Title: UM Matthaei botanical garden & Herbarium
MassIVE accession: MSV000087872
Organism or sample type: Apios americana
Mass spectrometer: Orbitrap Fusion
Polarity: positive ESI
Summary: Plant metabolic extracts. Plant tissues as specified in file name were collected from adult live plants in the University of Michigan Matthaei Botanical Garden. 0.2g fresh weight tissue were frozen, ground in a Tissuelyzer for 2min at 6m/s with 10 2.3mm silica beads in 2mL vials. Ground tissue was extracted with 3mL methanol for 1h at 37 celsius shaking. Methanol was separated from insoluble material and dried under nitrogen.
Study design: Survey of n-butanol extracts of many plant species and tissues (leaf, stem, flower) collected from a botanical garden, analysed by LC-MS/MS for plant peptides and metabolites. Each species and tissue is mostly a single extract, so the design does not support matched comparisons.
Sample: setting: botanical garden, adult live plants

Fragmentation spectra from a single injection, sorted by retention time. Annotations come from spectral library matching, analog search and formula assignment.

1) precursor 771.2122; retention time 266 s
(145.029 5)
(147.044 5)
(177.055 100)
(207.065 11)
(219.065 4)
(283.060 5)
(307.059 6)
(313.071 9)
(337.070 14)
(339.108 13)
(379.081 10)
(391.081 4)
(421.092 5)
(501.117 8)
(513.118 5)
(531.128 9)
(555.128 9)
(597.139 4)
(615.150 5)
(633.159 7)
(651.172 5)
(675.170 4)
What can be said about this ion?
The ion is C37H39O18+. Likely class: Flavonoids. Confidence 1.00.
Fragment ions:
  145.029 C9H5O2+
  147.044 C9H7O2+
  177.055 C10H9O3+
  207.065 C11H11O4+
  219.065 C12H11O4+
  283.060 C16H11O5+
  307.059 C18H11O5+
  313.071 C17H13O6+
  337.070 C19H13O6+
  339.108 C16H19O8+
  379.081 C21H15O7+
  391.081 C22H15O7+
  421.092 C23H17O8+
  501.117 C28H21O9+
  513.118 C29H21O9+
  531.128 C29H23O10+
  633.159 C33H29O13+
  651.172 C33H31O14+
  675.170 C35H31O14+

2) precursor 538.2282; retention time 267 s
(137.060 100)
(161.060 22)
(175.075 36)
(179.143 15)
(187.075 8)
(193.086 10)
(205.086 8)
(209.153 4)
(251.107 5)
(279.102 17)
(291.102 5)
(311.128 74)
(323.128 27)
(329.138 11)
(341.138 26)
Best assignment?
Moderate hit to Dehydrodiconiferyl alcohol 4-O-beta-D-glucopyranoside, COc1cc(C2Oc3c(OC)cc(C=CCO)cc3C2CO)ccc1OC1OC(CO)C(O)C(O)C1O; C26H32O11 as [M+NH4]+. The formula is firmer than the structure.
Fragment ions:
  137.060 C8H9O2+
  161.060 C10H9O2+
  175.075 C11H11O2+
  187.075 C12H11O2+
  193.086 C11H13O3+
  205.086 C12H13O3+
  251.107 C17H15O2+
  279.102 C18H15O3+
  291.102 C19H15O3+
  311.128 C19H19O4+
  329.138 C19H21O5+
  341.138 C20H21O5+

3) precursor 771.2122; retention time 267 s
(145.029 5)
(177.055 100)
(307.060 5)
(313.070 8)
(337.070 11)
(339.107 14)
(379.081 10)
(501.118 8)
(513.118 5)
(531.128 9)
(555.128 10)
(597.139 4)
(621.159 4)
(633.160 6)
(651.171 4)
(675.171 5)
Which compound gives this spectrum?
The ion is C37H39O18+. Likely class: Flavonoids. Confidence 1.00.
Fragment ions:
  145.029 C9H5O2+
  177.055 C10H9O3+
  307.060 C18H11O5+
  313.070 C17H13O6+
  337.070 C19H13O6+
  339.107 C16H19O8+
  379.081 C21H15O7+
  501.118 C28H21O9+
  513.118 C29H21O9+
  531.128 C29H23O10+
  621.159 C32H29O13+
  633.160 C33H29O13+
  651.171 C33H31O14+
  675.171 C35H31O14+

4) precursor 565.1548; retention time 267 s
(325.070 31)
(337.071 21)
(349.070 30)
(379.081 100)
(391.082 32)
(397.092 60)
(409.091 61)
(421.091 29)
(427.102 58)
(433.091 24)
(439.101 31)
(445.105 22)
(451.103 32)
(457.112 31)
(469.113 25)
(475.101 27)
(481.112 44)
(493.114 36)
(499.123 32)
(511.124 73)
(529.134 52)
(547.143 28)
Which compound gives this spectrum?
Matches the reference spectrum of Isoschaftoside. Formula C26H28O14, ion [M+H]+, structure O=c1cc(-c2ccc(O)cc2)oc2c(C3OC(CO)C(O)C(O)C3O)c(O)c(C3OCC(O)C(O)C3O)c(O)c12. Alternative with the same formula: Schaftoside (O=c1cc(-c2ccc(O)cc2)oc2c(C3OCC(O)C(O)C3O)c(O)c(C3OC(CO)C(O)C(O)C3O)c(O)c12).
Fragment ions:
  325.070 C18H13O6+
  337.071 C19H13O6+
  397.092 C21H17O8+
  421.091 C23H17O8+
  427.102 C22H19O9+
  433.091 C24H17O8+
  439.101 C23H19O9+
  451.103 C24H19O9+
  457.112 C23H21O10+
  469.113 C24H21O10+
  475.101 C26H19O9+
  481.112 C25H21O10+
  493.114 C26H21O10+
  499.123 C25H23O11+
  511.124 C26H23O11+
  529.134 C26H25O12+

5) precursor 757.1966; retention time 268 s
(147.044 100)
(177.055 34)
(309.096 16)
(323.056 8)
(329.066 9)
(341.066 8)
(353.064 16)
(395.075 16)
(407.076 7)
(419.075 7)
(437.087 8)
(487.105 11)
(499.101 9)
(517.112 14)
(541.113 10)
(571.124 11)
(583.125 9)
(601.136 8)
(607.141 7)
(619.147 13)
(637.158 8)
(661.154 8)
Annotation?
Ion C36H37O18+, likely [M+H]+ of C36H36O18; structure open. Confidence 0.94.
Fragment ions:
  147.044 C9H7O2+
  177.055 C10H9O3+
  309.096 C15H17O7+
  323.056 C18H11O6+
  329.066 C17H13O7+
  341.066 C18H13O7+
  353.064 C19H13O7+
  395.075 C21H15O8+
  407.076 C22H15O8+
  419.075 C23H15O8+
  437.087 C23H17O9+
  487.105 C27H19O9+
  499.101 C28H19O9+
  517.112 C28H21O10+
  619.147 C32H27O13+
  637.158 C32H29O14+
  661.154 C34H29O14+

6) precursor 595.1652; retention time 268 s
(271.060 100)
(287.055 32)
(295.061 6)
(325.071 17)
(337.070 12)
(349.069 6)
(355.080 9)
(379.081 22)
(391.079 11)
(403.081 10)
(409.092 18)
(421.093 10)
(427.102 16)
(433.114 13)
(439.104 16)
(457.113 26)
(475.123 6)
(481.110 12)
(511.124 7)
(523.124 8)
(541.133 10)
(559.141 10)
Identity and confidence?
The ion is C27H31O15+. Confidence 1.00.
Fragment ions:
  271.060 C15H11O5+
  287.055 C15H11O6+
  295.061 C17H11O5+
  325.071 C18H13O6+
  337.070 C19H13O6+
  355.080 C19H15O7+
  427.102 C22H19O9+
  433.114 C21H21O10+
  457.113 C23H21O10+
  475.123 C23H23O11+
  511.124 C26H23O11+
  523.124 C27H23O11+
  541.133 C27H25O12+

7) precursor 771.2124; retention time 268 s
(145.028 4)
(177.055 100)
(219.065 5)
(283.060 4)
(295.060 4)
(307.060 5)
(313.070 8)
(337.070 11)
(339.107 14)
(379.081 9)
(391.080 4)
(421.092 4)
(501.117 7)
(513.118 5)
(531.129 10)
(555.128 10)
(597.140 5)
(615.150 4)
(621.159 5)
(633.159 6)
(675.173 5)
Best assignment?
The ion is C37H39O18+. Likely class: Flavonoids. Confidence 1.00.
Fragment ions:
  145.028 C9H5O2+
  177.055 C10H9O3+
  219.065 C12H11O4+
  283.060 C16H11O5+
  295.060 C17H11O5+
  307.060 C18H11O5+
  313.070 C17H13O6+
  337.070 C19H13O6+
  339.107 C16H19O8+
  379.081 C21H15O7+
  391.080 C22H15O7+
  421.092 C23H17O8+
  501.117 C28H21O9+
  513.118 C29H21O9+
  531.129 C29H23O10+
  621.159 C32H29O13+
  633.159 C33H29O13+
  675.173 C35H31O14+

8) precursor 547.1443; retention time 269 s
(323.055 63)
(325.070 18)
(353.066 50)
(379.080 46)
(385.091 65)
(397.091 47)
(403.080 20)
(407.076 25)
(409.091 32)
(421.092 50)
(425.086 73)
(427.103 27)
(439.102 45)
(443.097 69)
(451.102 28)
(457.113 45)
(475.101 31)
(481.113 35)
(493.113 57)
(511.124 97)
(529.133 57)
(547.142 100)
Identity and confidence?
The ion is C26H27O13+. Confidence 1.00.
Fragment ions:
  323.055 C18H11O6+
  325.070 C18H13O6+
  353.066 C19H13O7+
  379.080 C21H15O7+
  385.091 C20H17O8+
  397.091 C21H17O8+
  403.080 C23H15O7+
  409.091 C22H17O8+
  421.092 C23H17O8+
  425.086 C22H17O9+
  427.103 C22H19O9+
  439.102 C23H19O9+
  443.097 C22H19O10+
  451.102 C24H19O9+
  457.113 C23H21O10+
  475.101 C26H19O9+
  481.113 C25H21O10+
  493.113 C26H21O10+
  511.124 C26H23O11+
  529.133 C26H25O12+
  547.142 precursor

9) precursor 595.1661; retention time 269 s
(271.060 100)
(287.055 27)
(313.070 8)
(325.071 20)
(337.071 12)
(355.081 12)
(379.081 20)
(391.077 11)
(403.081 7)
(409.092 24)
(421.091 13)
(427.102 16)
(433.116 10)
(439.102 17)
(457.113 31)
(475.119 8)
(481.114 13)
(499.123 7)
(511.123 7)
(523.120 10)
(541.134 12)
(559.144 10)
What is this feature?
The ion is C27H31O15+. Confidence 1.00.
Fragment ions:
  271.060 C15H11O5+
  287.055 C15H11O6+
  313.070 C17H13O6+
  325.071 C18H13O6+
  337.071 C19H13O6+
  355.081 C19H15O7+
  427.102 C22H19O9+
  457.113 C23H21O10+
  481.114 C25H21O10+
  499.123 C25H23O11+
  511.123 C26H23O11+
  541.134 C27H25O12+
  559.144 C27H27O13+

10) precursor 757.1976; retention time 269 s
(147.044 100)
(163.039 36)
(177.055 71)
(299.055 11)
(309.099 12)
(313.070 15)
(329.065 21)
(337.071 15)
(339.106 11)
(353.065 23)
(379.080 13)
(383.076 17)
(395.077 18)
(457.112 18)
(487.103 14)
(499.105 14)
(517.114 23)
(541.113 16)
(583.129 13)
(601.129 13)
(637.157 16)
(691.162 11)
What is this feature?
Ion C36H37O18+, likely [M+H]+ of C36H36O18; structure open. Confidence 0.93.
Fragment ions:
  147.044 C9H7O2+
  163.039 C9H7O3+
  177.055 C10H9O3+
  299.055 C16H11O6+
  313.070 C17H13O6+
  329.065 C17H13O7+
  337.071 C19H13O6+
  339.106 C16H19O8+
  353.065 C19H13O7+
  379.080 C21H15O7+
  383.076 C20H15O8+
  395.077 C21H15O8+
  457.112 C23H21O10+
  487.103 C27H19O9+
  499.105 C28H19O9+
  517.114 C28H21O10+
  583.129 C25H27O16+
  637.157 C32H29O14+

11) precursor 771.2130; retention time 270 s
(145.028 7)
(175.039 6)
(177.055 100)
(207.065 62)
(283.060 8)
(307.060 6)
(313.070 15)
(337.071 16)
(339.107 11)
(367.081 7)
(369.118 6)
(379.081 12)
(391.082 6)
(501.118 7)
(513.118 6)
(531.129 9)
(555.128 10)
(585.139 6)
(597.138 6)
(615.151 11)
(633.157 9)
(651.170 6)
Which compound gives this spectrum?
The ion is C37H39O18+. Likely class: Flavonoids. Confidence 1.00.
Fragment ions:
  145.028 C9H5O2+
  175.039 C10H7O3+
  177.055 C10H9O3+
  207.065 C11H11O4+
  283.060 C16H11O5+
  307.060 C18H11O5+
  313.070 C17H13O6+
  337.071 C19H13O6+
  339.107 C16H19O8+
  367.081 C20H15O7+
  369.118 C17H21O9+
  379.081 C21H15O7+
  391.082 C22H15O7+
  501.118 C28H21O9+
  513.118 C29H21O9+
  531.129 C29H23O10+
  651.170 C33H31O14+

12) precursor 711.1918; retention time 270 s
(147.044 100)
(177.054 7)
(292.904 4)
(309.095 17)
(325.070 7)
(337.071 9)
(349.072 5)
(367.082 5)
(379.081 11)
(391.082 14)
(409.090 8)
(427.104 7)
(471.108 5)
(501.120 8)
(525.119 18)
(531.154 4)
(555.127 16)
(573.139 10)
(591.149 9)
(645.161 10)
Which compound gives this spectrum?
Ion C35H35O16+, likely [M+H]+ of C35H34O16; structure open. Confidence 0.97.
Fragment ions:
  147.044 C9H7O2+
  177.054 C10H9O3+
  325.070 C18H13O6+
  337.071 C19H13O6+
  349.072 C20H13O6+
  367.082 C20H15O7+
  379.081 C21H15O7+
  391.082 C22H15O7+
  409.090 C22H17O8+
  427.104 C22H19O9+
  471.108 C27H19O8+
  501.120 C28H21O9+
  573.139 C31H25O11+
  591.149 C31H27O12+
  645.161 C34H29O13+

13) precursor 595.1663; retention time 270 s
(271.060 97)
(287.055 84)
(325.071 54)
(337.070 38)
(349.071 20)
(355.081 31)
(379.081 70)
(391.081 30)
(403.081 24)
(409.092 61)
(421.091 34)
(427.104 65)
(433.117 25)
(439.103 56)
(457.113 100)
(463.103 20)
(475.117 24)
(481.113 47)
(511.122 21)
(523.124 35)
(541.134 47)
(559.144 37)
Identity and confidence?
The ion is C27H31O15+. Confidence 1.00.
Fragment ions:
  271.060 C15H11O5+
  287.055 C15H11O6+
  325.071 C18H13O6+
  337.070 C19H13O6+
  355.081 C19H15O7+
  427.104 C22H19O9+
  457.113 C23H21O10+
  463.103 C25H19O9+
  481.113 C25H21O10+
  511.122 C26H23O11+
  523.124 C27H23O11+
  541.134 C27H25O12+
  559.144 C27H27O13+

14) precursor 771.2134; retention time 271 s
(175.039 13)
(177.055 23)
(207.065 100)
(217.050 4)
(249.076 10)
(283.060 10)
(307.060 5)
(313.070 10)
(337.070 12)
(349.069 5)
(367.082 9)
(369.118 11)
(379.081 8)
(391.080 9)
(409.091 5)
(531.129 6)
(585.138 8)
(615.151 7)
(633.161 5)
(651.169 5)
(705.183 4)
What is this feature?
The ion is C37H39O18+. Likely class: Flavonoids. Confidence 1.00.
Fragment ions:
  175.039 C10H7O3+
  177.055 C10H9O3+
  207.065 C11H11O4+
  217.050 C12H9O4+
  249.076 C13H13O5+
  283.060 C16H11O5+
  307.060 C18H11O5+
  313.070 C17H13O6+
  337.070 C19H13O6+
  367.082 C20H15O7+
  369.118 C17H21O9+
  379.081 C21H15O7+
  391.080 C22H15O7+
  409.091 C22H17O8+
  531.129 C29H23O10+
  633.161 C33H29O13+
  651.169 C33H31O14+
  705.183 C36H33O15+

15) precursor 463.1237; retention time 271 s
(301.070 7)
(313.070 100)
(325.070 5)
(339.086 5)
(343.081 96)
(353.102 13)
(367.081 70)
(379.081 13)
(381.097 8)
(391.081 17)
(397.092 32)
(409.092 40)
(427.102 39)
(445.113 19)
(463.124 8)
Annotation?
The ion is C22H23O11+. Likely class: Flavonoids. Confidence 1.00.
Fragment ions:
  301.070 C16H13O6+
  313.070 C17H13O6+
  325.070 C18H13O6+
  339.086 C19H15O6+
  343.081 C18H15O7+
  353.102 C20H17O6+
  367.081 C20H15O7+
  379.081 C21H15O7+
  381.097 C21H17O7+
  391.081 C22H15O7+
  397.092 C21H17O8+
  409.092 C22H17O8+
  427.102 C22H19O9+
  445.113 C22H21O10+
  463.124 precursor

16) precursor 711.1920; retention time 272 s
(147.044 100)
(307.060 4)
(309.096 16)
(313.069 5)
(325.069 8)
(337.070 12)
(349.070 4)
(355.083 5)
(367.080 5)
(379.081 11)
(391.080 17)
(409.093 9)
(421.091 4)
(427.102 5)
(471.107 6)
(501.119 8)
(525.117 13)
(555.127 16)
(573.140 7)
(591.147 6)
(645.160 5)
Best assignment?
Ion C35H35O16+, likely [M+H]+ of C35H34O16; structure open. Confidence 0.98.
Fragment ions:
  147.044 C9H7O2+
  307.060 C18H11O5+
  309.096 C15H17O7+
  313.069 C17H13O6+
  325.069 C18H13O6+
  337.070 C19H13O6+
  349.070 C20H13O6+
  355.083 C19H15O7+
  367.080 C20H15O7+
  379.081 C21H15O7+
  391.080 C22H15O7+
  409.093 C22H17O8+
  421.091 C23H17O8+
  427.102 C22H19O9+
  471.107 C27H19O8+
  501.119 C28H21O9+
  573.140 C31H25O11+
  645.160 C34H29O13+

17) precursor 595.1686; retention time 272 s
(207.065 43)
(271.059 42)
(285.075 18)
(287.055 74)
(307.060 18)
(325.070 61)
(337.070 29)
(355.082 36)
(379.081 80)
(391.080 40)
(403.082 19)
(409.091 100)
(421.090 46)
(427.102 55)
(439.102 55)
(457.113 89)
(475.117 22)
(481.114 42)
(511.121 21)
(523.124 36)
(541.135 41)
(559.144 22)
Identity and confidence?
Neutral formula C27H30O15 ([M+H]+); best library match Vicenin 2, SMILES O=c1cc(-c2ccc(O)cc2)oc2c(C3OC(CO)C(O)C(O)C3O)c(O)c(C3OC(CO)C(O)C(O)C3O)c(O)c12.
Fragment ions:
  287.055 C15H11O6+
  307.060 C18H11O5+
  325.070 C18H13O6+
  337.070 C19H13O6+
  355.082 C19H15O7+
  427.102 C22H19O9+
  457.113 C23H21O10+
  481.114 C25H21O10+
  523.124 C27H23O11+
  541.135 C27H25O12+
  559.144 C27H27O13+

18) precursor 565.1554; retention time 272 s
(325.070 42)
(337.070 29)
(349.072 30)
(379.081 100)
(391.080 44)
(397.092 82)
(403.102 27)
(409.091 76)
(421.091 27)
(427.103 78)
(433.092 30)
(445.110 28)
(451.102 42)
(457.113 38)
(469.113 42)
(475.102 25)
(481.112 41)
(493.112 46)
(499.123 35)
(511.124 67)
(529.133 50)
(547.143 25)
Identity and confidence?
Putatively Isoschaftoside (C26H28O14, [M+H]+): c1(O)c(C2OCC(O)C(O)C2O)c(O)c2c(=O)cc(-c3ccc(O)cc3)oc2c1C1OC(CO)C(O)C(O)C1O The spectrum does not separate it from Schaftoside (O=c1cc(-c2ccc(O)cc2)oc2c(C3OCC(O)C(O)C3O)c(O)c(C3OC(CO)C(O)C(O)C3O)c(O)c12).
Fragment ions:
  325.070 C18H13O6+
  337.070 C19H13O6+
  397.092 C21H17O8+
  421.091 C23H17O8+
  427.103 C22H19O9+
  433.092 C24H17O8+
  451.102 C24H19O9+
  469.113 C24H21O10+
  475.102 C26H19O9+
  481.112 C25H21O10+
  493.112 C26H21O10+
  499.123 C25H23O11+
  511.124 C26H23O11+
  529.133 C26H25O12+

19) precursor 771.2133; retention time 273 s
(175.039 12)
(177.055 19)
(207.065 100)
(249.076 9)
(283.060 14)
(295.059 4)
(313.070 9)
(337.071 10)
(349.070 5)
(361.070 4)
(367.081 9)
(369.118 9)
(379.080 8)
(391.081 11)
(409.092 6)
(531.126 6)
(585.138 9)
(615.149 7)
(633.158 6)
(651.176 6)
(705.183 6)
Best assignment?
The ion is C37H39O18+. Likely class: Flavonoids. Confidence 1.00.
Fragment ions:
  175.039 C10H7O3+
  177.055 C10H9O3+
  207.065 C11H11O4+
  249.076 C13H13O5+
  283.060 C16H11O5+
  295.059 C17H11O5+
  313.070 C17H13O6+
  337.071 C19H13O6+
  349.070 C20H13O6+
  361.070 C21H13O6+
  367.081 C20H15O7+
  369.118 C17H21O9+
  379.080 C21H15O7+
  391.081 C22H15O7+
  409.092 C22H17O8+
  531.126 C29H23O10+
  633.158 C33H29O13+
  705.183 C36H33O15+

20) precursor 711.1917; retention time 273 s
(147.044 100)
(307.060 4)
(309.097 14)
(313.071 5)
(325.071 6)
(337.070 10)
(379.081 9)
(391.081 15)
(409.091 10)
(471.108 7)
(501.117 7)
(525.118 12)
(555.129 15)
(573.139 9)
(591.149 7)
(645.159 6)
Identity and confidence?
Ion C35H35O16+, likely [M+H]+ of C35H34O16; structure open. Confidence 0.98.
Fragment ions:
  147.044 C9H7O2+
  307.060 C18H11O5+
  309.097 C15H17O7+
  313.071 C17H13O6+
  325.071 C18H13O6+
  337.070 C19H13O6+
  379.081 C21H15O7+
  391.081 C22H15O7+
  409.091 C22H17O8+
  471.108 C27H19O8+
  501.117 C28H21O9+
  573.139 C31H25O11+
  591.149 C31H27O12+
  645.159 C34H29O13+

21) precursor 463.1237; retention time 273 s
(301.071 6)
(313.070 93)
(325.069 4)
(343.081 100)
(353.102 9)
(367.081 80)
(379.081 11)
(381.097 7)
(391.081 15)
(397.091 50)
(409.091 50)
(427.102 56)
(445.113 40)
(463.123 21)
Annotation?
The ion is C22H23O11+. Likely class: Flavonoids. Confidence 1.00.
Fragment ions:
  301.071 C16H13O6+
  313.070 C17H13O6+
  343.081 C18H15O7+
  353.102 C20H17O6+
  367.081 C20H15O7+
  379.081 C21H15O7+
  381.097 C21H17O7+
  391.081 C22H15O7+
  397.091 C21H17O8+
  409.091 C22H17O8+
  427.102 C22H19O9+
  445.113 C22H21O10+
  463.123 precursor

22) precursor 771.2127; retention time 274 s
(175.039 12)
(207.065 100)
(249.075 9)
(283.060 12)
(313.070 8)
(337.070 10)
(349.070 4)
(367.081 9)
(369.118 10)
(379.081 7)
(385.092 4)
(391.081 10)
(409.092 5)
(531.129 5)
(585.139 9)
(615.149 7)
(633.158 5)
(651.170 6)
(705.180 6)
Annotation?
The ion is C37H39O18+. Confidence 1.00.
Fragment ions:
  175.039 C10H7O3+
  207.065 C11H11O4+
  249.075 C13H13O5+
  283.060 C16H11O5+
  313.070 C17H13O6+
  337.070 C19H13O6+
  349.070 C20H13O6+
  367.081 C20H15O7+
  369.118 C17H21O9+
  379.081 C21H15O7+
  385.092 C20H17O8+
  391.081 C22H15O7+
  409.092 C22H17O8+
  531.129 C29H23O10+
  633.158 C33H29O13+
  651.170 C33H31O14+
  705.180 C36H33O15+

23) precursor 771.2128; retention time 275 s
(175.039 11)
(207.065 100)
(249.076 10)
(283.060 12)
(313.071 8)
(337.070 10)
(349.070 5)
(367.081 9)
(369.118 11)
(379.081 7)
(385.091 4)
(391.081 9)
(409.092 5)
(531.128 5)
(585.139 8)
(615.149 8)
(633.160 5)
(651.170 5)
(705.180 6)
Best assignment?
The ion is C37H39O18+. Confidence 1.00.
Fragment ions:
  175.039 C10H7O3+
  207.065 C11H11O4+
  249.076 C13H13O5+
  283.060 C16H11O5+
  313.071 C17H13O6+
  337.070 C19H13O6+
  349.070 C20H13O6+
  367.081 C20H15O7+
  369.118 C17H21O9+
  379.081 C21H15O7+
  385.091 C20H17O8+
  391.081 C22H15O7+
  409.092 C22H17O8+
  531.128 C29H23O10+
  633.160 C33H29O13+
  651.170 C33H31O14+
  705.180 C36H33O15+

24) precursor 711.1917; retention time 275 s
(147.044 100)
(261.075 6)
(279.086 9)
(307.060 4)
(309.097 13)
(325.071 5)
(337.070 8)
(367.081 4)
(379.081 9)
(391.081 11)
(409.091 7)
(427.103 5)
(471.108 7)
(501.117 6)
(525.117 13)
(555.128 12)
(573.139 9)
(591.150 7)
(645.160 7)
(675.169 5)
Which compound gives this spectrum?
Ion C35H35O16+, likely [M+H]+ of C35H34O16; structure open. Confidence 0.97.
Fragment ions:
  147.044 C9H7O2+
  261.075 C14H13O5+
  279.086 C14H15O6+
  307.060 C18H11O5+
  309.097 C15H17O7+
  325.071 C18H13O6+
  337.070 C19H13O6+
  367.081 C20H15O7+
  379.081 C21H15O7+
  391.081 C22H15O7+
  409.091 C22H17O8+
  427.103 C22H19O9+
  471.108 C27H19O8+
  501.117 C28H21O9+
  573.139 C31H25O11+
  591.150 C31H27O12+
  645.160 C34H29O13+
  675.169 C35H31O14+

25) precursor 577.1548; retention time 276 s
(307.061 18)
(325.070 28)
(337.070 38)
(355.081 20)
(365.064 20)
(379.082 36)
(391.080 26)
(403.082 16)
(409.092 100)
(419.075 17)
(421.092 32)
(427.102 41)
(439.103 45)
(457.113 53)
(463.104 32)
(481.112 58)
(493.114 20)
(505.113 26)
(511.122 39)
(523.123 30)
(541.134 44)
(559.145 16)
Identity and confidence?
The ion is C27H29O14+. Confidence 1.00.
Fragment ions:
  307.061 C18H11O5+
  325.070 C18H13O6+
  337.070 C19H13O6+
  355.081 C19H15O7+
  365.064 C20H13O7+
  379.082 C21H15O7+
  409.092 C22H17O8+
  427.102 C22H19O9+
  439.103 C23H19O9+
  457.113 C23H21O10+
  463.104 C25H19O9+
  481.112 C25H21O10+
  493.114 C26H21O10+
  505.113 C27H21O10+
  511.122 C26H23O11+
  523.123 C27H23O11+
  541.134 C27H25O12+
  559.145 C27H27O13+
Ranked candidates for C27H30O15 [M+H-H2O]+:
  Vicenin 2, O=c1cc(-c2ccc(O)cc2)oc2c(C3OC(CO)C(O)C(O)C3O)c(O)c(C3OC(CO)C(O)C(O)C3O)c(O)c12 (0.20)
  O=c1c(-c2ccc(O)cc2)coc2c(C3OC(CO)C(O)C(O)C3O)c(O)c(C3OC(CO)C(O)C(O)C3O)c(O)c12 (0.06)
  something else (0.74)
